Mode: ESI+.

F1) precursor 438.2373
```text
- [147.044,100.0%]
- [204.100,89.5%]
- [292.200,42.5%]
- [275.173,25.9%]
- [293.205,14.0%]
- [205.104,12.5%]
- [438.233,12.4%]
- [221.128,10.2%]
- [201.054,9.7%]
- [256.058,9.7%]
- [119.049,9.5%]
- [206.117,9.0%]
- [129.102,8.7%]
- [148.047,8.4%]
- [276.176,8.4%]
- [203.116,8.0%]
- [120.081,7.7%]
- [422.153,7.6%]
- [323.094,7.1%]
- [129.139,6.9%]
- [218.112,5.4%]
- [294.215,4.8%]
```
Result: Level 3: C25H31N3O4 | [M+H]+ | Dicoumaroyl Spermidine or isomer | O=C(C=Cc1ccc(O)cc1)NCCCCNCCCNC(=O)C=Cc1ccc(O)cc1. Retention time: 229 s.
Peak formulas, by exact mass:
438.233 = precursor
292.200 = C16H26N3O2+ (C9H6O2 lost)
275.173 = C16H23N2O2+ (C9H9NO2 lost)
221.128 = C12H17N2O2+
204.100 = C12H14NO2+
147.044 = C9H7O2+
129.139 = C7H17N2+
119.049 = C8H7O+

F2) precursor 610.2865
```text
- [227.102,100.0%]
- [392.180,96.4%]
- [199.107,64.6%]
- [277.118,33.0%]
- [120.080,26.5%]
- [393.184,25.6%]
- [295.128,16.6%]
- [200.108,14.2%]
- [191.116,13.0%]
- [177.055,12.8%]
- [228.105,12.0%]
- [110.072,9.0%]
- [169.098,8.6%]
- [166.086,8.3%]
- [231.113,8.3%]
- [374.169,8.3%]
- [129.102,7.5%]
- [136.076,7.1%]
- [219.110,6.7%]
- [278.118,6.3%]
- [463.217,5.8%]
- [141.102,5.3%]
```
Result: C31H40N5O8+; most likely C31H39N5O8 as [M+H]+. No structure assigned. Class: Polypeptides. (p = 0.95). Retention time: 253 s.
Peak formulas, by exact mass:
463.217 = C22H31N4O7+ (C9H9NO lost)
295.128 = C14H19N2O5+
277.118 = C14H17N2O4+
231.113 = C13H15N2O2+
227.102 = C10H15N2O4+
199.107 = C9H15N2O3+
177.055 = C10H9O3+
169.098 = C8H13N2O2+
166.086 = C9H12NO2+
141.102 = C7H13N2O+
136.076 = C8H10NO+
Possible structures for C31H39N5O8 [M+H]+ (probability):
CC(NC(=O)C(N)Cc1ccccc1)C(=O)N1CCCC1C(=O)NC(CCC(=O)O)C(=O)NC(Cc1ccccc1)C(=O)O (in silico): 0.18
other: 0.82

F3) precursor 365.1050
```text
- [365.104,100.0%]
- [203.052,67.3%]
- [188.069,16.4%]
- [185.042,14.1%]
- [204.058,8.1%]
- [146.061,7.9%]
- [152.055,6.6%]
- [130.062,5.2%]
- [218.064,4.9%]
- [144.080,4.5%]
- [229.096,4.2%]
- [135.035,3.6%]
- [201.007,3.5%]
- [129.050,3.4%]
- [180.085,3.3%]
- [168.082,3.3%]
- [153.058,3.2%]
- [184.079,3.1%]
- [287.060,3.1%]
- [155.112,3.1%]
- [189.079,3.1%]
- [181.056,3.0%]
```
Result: Composition C12H22NaO11+; not identified further. Class: Organooxygen compounds. (p = 0.98). Retention time: 49 s.
Peak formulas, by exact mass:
365.104 = precursor
287.060 = C8H15O11+ (C4H7Na lost)
203.052 = C6H12NaO6+ (C6H10O5 lost)
185.042 = C6H10NaO5+ (C6H12O6 lost)

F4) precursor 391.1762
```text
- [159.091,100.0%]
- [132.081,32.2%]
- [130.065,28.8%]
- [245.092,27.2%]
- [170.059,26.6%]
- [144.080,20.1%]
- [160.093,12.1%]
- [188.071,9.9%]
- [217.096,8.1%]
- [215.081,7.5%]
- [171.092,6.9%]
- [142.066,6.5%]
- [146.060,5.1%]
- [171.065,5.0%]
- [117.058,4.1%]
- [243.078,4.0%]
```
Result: C22H22N4O3, seen as [M+H]+. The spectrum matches H-trp-trp-oh, c1[nH]c2ccccc2c1CC(NC(=O)C(N)Cc1c[nH]c2ccccc12)C(=O)O (MSI level 2). Retention time: 264 s.
Peak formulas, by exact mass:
245.092 = C13H13N2O3+ (C9H10N2 lost)
217.096 = C12H13N2O2+ (C10H10N2O lost)
215.081 = C12H11N2O2+ (C10H12N2O lost)
188.071 = C11H10NO2+ (piece *C(Cc1c[nH]c2ccccc12)C(=O)O)
171.092 = C11H11N2+
170.059 = C11H8NO+
159.091 = C10H11N2+ tryptophan immonium
146.060 = C9H8NO+
144.080 = C10H10N+
142.066 = C10H8N+
132.081 = C9H10N+ (piece *Cc1c[nH]c2ccccc12)
130.065 = C9H8N+ indolylmethyl (quinolinium)

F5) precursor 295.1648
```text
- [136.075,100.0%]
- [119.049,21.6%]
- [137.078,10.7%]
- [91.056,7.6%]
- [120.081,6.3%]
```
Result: Tentative: H-Tyr-Leu-OH (C15H22N2O4, [M+H]+), CC(C)CC(NC(=O)C(N)Cc1ccc(O)cc1)C(=O)O, or a close isomer. Alternative with the same formula: H-Tyr-Ile-OH (CCC(C)C(NC(=O)C(N)Cc1ccc(O)cc1)C(=O)O). Retention time: 124 s.
Peak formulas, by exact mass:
136.075 = C8H10NO+ (C7H13NO3 lost)
119.049 = C8H7O+ (C7H16N2O3 lost)

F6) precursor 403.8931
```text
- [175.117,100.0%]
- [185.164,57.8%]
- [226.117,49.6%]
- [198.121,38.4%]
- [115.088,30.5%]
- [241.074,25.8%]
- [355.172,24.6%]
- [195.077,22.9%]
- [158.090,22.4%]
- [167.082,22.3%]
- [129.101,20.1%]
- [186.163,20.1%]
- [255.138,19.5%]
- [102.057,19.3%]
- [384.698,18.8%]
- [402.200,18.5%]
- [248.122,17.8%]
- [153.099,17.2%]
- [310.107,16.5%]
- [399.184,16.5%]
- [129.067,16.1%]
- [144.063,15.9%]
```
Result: Unknown. Retention time: 67 s.

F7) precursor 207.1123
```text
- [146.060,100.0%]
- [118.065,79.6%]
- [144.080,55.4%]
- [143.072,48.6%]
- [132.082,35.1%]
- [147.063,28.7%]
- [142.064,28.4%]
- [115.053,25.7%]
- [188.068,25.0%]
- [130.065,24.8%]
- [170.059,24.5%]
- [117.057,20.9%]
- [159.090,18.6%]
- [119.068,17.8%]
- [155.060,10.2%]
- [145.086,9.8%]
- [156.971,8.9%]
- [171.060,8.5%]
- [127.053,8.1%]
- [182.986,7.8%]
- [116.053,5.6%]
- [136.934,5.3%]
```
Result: Composition C11H15N2O2+; not identified further. (p = 0.99). Retention time: 51 s.
Peak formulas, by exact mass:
155.060 = C10H7N2+ (CH8O2 lost)
146.060 = C9H8NO+ (C2H7NO lost)
144.080 = C10H10N+ (CH5NO2 lost)
143.072 = C10H9N+•
130.065 = C9H8N+ (C2H7NO2 lost)
127.053 = C10H7+ (CH8N2O2 lost)
118.065 = C8H8N+ (C3H7NO2 lost)
117.057 = C8H7N+•
115.053 = C9H7+ (C2H8N2O2 lost)

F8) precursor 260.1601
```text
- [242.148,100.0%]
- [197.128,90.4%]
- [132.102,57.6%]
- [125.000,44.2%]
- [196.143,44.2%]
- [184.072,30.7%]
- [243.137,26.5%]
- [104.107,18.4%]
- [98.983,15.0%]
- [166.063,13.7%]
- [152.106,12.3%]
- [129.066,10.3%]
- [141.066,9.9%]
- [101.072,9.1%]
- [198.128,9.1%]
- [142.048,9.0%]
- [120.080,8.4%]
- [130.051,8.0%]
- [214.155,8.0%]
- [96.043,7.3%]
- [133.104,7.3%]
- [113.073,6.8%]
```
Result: Best formula C11H21N3O4 as [M+H]+; not identified further. Retention time: 39 s.
Peak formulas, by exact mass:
242.148 = C11H20N3O3+ (H2O lost)
214.155 = C10H20N3O2+ (CH2O2 lost)
197.128 = C10H17N2O2+ (CH5NO2 lost)
196.143 = C10H18N3O+ (CH2O2 + H2O lost)
184.072 = C9H12O4+•
166.063 = C9H10O3+•
152.106 = C9H14NO+ (C2H8N2O3 lost)
141.066 = C6H9N2O2+ (C5H13NO2 lost)
132.102 = C6H14NO2+ (C5H8N2O2 lost)
129.066 = C5H9N2O2+ (C6H13NO2 lost)
104.107 = C5H14NO+ (C6H8N2O3 lost)
96.043 = C5H6NO+ (C6H16N2O3 lost)

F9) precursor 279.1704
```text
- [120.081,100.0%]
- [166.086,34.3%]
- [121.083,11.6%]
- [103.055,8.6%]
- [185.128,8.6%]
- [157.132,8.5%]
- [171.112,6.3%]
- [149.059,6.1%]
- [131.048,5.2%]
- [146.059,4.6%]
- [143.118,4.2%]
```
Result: C15H23N2O3+; most likely C15H22N2O3 as [M+H]+. No structure assigned. Class: Carboxylic acids and derivatives. (p = 0.92). Retention time: 191 s.
Peak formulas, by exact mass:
185.128 = C9H17N2O2+ (C6H6O lost)
171.112 = C8H15N2O2+ (C7H8O lost)
166.086 = C9H12NO2+ (C6H11NO lost)
149.059 = C9H9O2+ (C6H14N2O lost)
143.118 = C7H15N2O+ (C8H8O2 lost)
131.048 = C9H7O+ (C6H16N2O2 lost)
103.055 = C8H7+ (C7H16N2O3 lost)
Possible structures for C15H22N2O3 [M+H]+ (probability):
H-Leu-Phe-OH, CC(C)CC(N)C(=O)NC(Cc1ccccc1)C(=O)O: 0.06
2-(pentylcarbamoylamino)-3-phenylpropanoic acid, CCCCCNC(=O)NC(Cc1ccccc1)C(=O)O: 0.04
2-(3-methylbutylcarbamoylamino)-3-phenylpropanoic acid, CC(C)CCNC(=O)NC(Cc1ccccc1)C(=O)O: 0.04
H-Ile-Phe, CCC(C)C(N)C(=O)NC(Cc1ccccc1)C(=O)O: 0.03
other: 0.83

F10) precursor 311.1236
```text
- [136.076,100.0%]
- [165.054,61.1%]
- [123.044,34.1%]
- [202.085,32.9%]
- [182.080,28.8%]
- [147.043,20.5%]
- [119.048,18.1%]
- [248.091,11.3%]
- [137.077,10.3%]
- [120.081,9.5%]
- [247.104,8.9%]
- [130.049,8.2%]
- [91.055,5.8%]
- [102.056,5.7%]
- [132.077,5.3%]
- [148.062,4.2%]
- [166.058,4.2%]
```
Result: Formula C14H18N2O6, ion [M+H]+. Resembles Glutamyltyrosine (NC(CCC(O)=NC(Cc1ccc(O)cc1)C(=O)O)C(=O)O) but not peak for peak; possibly an isomer. Class: Organic acids and derivatives / Carboxylic acids and derivatives. Retention time: 30 s.
Peak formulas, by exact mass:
248.091 = C13H14NO4+ (CH5NO2 lost)
202.085 = C12H12NO2+ (C2H7NO4 lost)
165.054 = C9H9O3+ (C5H10N2O3 lost)
147.043 = C9H7O2+ (C5H12N2O4 lost)
136.076 = C8H10NO+ (C6H9NO5 lost)
130.049 = C5H8NO3+ (C9H11NO3 lost)
123.044 = C7H7O2+ (C7H12N2O4 lost)
119.048 = C8H7O+ (C6H12N2O5 lost)
91.055 = C7H7+

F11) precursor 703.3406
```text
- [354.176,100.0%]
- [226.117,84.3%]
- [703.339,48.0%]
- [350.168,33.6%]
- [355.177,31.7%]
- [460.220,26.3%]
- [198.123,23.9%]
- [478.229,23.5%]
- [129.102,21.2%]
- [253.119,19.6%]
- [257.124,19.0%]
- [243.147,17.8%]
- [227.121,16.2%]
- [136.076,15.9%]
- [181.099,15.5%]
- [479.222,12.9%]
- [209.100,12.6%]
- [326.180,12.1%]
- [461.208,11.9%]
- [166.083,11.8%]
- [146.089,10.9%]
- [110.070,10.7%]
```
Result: C32H47N8O10+; most likely C32H46N8O10 as [M+H]+. No structure assigned. (p = 0.92). Retention time: 188 s.
Peak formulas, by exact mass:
703.339 = precursor
478.229 = C22H32N5O7+
226.117 = C10H16N3O3+
198.123 = C9H16N3O2+
136.076 = C8H10NO+
Possible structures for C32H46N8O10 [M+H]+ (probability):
NC(=O)CCC(NC(=O)C1CCCN1)C(=O)NC(CCC(N)=O)C(=O)N1CCCC1C(=O)NC(CO)C(=O)NC(Cc1ccccc1)C(=O)O (in silico): 0.13
other: 0.87

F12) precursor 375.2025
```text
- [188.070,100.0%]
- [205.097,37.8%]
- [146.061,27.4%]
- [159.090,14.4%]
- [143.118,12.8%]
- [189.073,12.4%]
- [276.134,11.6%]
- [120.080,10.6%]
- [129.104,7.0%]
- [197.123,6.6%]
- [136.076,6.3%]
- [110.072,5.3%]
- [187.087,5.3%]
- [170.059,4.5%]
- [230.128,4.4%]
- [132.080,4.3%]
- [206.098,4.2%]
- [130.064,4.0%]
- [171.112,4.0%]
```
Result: C19H27N4O4+; most likely C19H26N4O4 as [M+H]+. No structure assigned. (p = 0.95). Retention time: 208 s.
Peak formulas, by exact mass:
276.134 = C14H18N3O3+ (C5H9NO lost)
230.128 = C13H16N3O+ (C6H11NO3 lost)
205.097 = C11H13N2O2+ (C8H14N2O2 lost)
197.123 = C5H17N4O4+ (C14H10 lost)
188.070 = C11H10NO2+ (C8H17N3O2 lost)
187.087 = C11H11N2O+ (C8H16N2O3 lost)
171.112 = C8H15N2O2+
170.059 = C11H8NO+
146.061 = C9H8NO+
143.118 = C7H15N2O+
136.076 = C8H10NO+
132.080 = C9H10N+
130.064 = C9H8N+
110.072 = C5H8N3+
Possible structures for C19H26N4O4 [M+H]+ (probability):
CC(C)CC(NC(=O)CN)C(=O)NC(Cc1c[nH]c2ccccc12)C(=O)O: 0.07
CCC(C)C(NC(=O)CN)C(=O)NC(Cc1c[nH]c2ccccc12)C(=O)O: 0.04
other: 0.89

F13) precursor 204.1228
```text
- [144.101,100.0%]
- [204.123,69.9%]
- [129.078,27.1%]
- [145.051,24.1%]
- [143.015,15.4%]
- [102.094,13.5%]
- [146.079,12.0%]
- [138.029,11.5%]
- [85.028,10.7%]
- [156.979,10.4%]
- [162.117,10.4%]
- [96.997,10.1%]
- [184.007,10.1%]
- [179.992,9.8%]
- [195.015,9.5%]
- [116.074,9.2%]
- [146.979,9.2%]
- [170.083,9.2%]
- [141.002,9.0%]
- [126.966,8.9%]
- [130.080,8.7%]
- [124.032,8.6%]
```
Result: Composition C9H18NO4+; not identified further. (p = 0.91). Retention time: 20 s.
Peak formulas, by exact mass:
204.123 = precursor
144.101 = C7H14NO2+ (C2H4O2 lost)
85.028 = C4H5O2+ (C5H13NO2 lost)

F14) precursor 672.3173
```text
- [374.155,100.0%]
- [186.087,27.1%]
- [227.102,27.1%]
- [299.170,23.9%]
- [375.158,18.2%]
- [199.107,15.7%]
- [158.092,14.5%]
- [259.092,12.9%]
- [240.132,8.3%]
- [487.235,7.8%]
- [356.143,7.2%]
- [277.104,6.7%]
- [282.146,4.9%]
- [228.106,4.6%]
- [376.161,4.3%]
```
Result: C28H46N7O12+; most likely C28H45N7O12 as [M+H]+. No structure assigned. (p = 0.95). Retention time: 157 s.
Peak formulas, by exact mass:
259.092 = C10H15N2O6+
227.102 = C10H15N2O4+
199.107 = C9H15N2O3+
186.087 = C7H12N3O3+
158.092 = C6H12N3O2+

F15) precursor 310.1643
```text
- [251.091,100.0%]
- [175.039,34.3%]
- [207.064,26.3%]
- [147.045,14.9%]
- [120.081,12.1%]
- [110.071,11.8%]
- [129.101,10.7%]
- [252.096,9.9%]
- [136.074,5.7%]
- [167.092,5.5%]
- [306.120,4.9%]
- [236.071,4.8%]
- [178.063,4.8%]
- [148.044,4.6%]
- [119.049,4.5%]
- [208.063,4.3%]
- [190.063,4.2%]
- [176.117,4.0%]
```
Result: Best structure, with high confidence: Sinapine, COc1cc(C=CC(=O)OCC[N+](C)(C)C)cc(OC)c1O (C16H24NO5, [M]+). Class: Cinnamic acids and derivatives. (p = 0.92). Retention time: 163 s.
Peak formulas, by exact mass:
251.091 = C13H15O5+ (piece *CCOC(=O)C=Cc1cc(OC)c(O)c(OC)c1)
207.064 = C11H11O4+ (piece *C(=O)C=Cc1cc(OC)c(O)c(OC)c1)
167.092 = C6H15O5+ (C10H9N lost)
147.045 = C9H7O2+ coumaroyl acylium
136.074 = C8H10NO+ (C8H14O4 lost)
119.049 = C8H7O+ (C8H17NO4 lost)
Possible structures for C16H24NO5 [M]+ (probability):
Sinapine, COc1cc(C=CC(=O)OCC[N+](C)(C)C)cc(OC)c1O: 0.92
other: 0.08

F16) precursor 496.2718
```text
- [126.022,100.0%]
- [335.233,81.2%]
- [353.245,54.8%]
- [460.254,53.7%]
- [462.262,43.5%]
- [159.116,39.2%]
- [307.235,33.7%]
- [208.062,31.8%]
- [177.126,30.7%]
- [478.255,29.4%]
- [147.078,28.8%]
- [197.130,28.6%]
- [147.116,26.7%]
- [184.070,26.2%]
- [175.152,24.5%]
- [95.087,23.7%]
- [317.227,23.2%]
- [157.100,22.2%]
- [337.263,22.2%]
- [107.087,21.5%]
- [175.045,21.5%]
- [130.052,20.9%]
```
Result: Composition C26H42NO6S+; not identified further. (p = 0.98). Retention time: 317 s.
Peak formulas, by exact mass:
460.254 = C26H38NO4S+ (2 H2O lost)
353.245 = C24H33O2+ (C2H9NO4S lost)
337.263 = C20H35NO3+•
177.126 = C12H17O+
175.152 = C10H23S+
175.045 = C10H9NS+•
159.116 = C12H15+
147.116 = C11H15+
126.022 = C2H8NO3S+

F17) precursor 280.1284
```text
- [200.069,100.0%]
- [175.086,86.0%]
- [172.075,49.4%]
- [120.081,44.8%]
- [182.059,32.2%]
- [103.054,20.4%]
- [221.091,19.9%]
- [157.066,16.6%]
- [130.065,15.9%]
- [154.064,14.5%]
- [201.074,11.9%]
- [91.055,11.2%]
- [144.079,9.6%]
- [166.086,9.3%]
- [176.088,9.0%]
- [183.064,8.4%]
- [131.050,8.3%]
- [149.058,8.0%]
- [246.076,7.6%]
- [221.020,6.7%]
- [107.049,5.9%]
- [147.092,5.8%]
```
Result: Tentative: asparaginyl-phenylalanine (C13H17N3O4, [M+H]+), NC(=O)CC(N)C(=O)NC(Cc1ccccc1)C(=O)O, or a close isomer. Class: Organic acids and derivatives > Carboxylic acids and derivatives. Retention time: 49 s.
Peak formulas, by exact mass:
221.091 = C11H13N2O3+ (C2H5NO lost)
200.069 = C12H10NO2+ (CH8N2O2 lost)
182.059 = C12H8NO+ (CH10N2O3 lost)
175.086 = C10H11N2O+ (C3H7NO3 lost)
172.075 = C11H10NO+ (C2H8N2O3 lost)
166.086 = C9H12NO2+ (C4H6N2O2 lost)
147.092 = C9H11N2+ (C4H7NO4 lost)
131.050 = C9H7O+ (C4H11N3O3 lost)
130.065 = C9H8N+ (C4H10N2O4 lost)
107.049 = C7H7O+ (C6H11N3O3 lost)
103.054 = C8H7+ (C5H11N3O4 lost)
91.055 = C7H7+ (C6H11N3O4 lost)

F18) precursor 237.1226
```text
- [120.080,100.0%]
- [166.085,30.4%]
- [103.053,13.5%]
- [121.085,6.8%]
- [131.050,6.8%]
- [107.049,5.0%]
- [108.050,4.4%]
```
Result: C12H17N2O3+; most likely C12H16N2O3 as [M+H]+. No structure assigned. Class: Carboxylic acids and derivatives. (p = 0.94). Retention time: 62 s.
Peak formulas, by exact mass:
166.085 = C9H12NO2+ (C3H5NO lost)
131.050 = C9H7O+ (C3H10N2O2 lost)
107.049 = C7H7O+ (C5H10N2O2 lost)
Possible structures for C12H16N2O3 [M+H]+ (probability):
Ala-phe, CC(N)C(=O)NC(Cc1ccccc1)C(=O)O: 0.30
beta-Ala-Phe, NCCC(=O)NC(Cc1ccccc1)C(=O)O: 0.06
other: 0.64

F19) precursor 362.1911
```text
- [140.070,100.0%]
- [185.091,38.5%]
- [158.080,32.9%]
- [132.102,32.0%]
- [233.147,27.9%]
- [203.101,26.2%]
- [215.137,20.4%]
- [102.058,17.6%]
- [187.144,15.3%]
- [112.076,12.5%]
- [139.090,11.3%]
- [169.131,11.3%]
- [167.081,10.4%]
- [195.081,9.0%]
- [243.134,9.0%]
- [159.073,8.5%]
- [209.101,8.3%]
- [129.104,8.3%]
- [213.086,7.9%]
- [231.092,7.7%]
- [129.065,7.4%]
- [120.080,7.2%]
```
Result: C15H28N3O7+; most likely C15H27N3O7 as [M+H]+. No structure assigned. (p = 0.94). Retention time: 70 s.
Peak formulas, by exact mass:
243.134 = C11H19N2O4+ (C4H9NO3 lost)
213.086 = C9H13N2O4+ (C6H15NO3 lost)
209.101 = C8H17O6+ (C7H11N3O lost)
203.101 = C8H15N2O4+ (C7H13NO3 lost)
195.081 = C14H11O+ (CH17N3O6 lost)
187.144 = C9H19N2O2+ (C6H9NO5 lost)
185.091 = C8H13N2O3+ (C7H15NO4 lost)
167.081 = C8H11N2O2+ (C7H17NO5 lost)
158.080 = C7H12NO3+
140.070 = C7H10NO2+
132.102 = C6H14NO2+
129.065 = C5H9N2O2+
112.076 = C6H10NO+

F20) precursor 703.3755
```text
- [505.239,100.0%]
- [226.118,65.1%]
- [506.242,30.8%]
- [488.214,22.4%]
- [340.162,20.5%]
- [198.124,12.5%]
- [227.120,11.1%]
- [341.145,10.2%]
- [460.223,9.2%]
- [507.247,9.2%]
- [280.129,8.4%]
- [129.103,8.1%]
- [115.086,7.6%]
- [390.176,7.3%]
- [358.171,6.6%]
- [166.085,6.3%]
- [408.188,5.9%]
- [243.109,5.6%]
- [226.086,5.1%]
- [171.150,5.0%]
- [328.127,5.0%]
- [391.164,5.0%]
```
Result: C33H51N8O9+; most likely C33H50N8O9 as [M+H]+. No structure assigned. Class: Carboxylic acids and derivatives. (p = 0.98). Retention time: 207 s.
Peak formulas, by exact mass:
488.214 = C23H30N5O7+
391.164 = C23H23N2O4+
358.171 = C14H24N5O6+
226.118 = C10H16N3O3+
226.086 = C14H12NO2+
198.124 = C9H16N3O2+
171.150 = C9H19N2O+
115.086 = C5H11N2O+
Possible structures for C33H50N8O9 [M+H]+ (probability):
CC(C)C(N)C(=O)NC(C(=O)N1CCCC1C(=O)NC(CCC(N)=O)C(=O)NC(CC(N)=O)C(=O)NC(Cc1ccccc1)C(=O)O)C(C)C (in silico): 0.21
other: 0.79

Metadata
Sample origin: Mus musculus
Acquired on: maXis
Preparation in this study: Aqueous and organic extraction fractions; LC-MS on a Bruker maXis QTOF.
Extract: aqueous
Project: Mouse dataset
MassIVE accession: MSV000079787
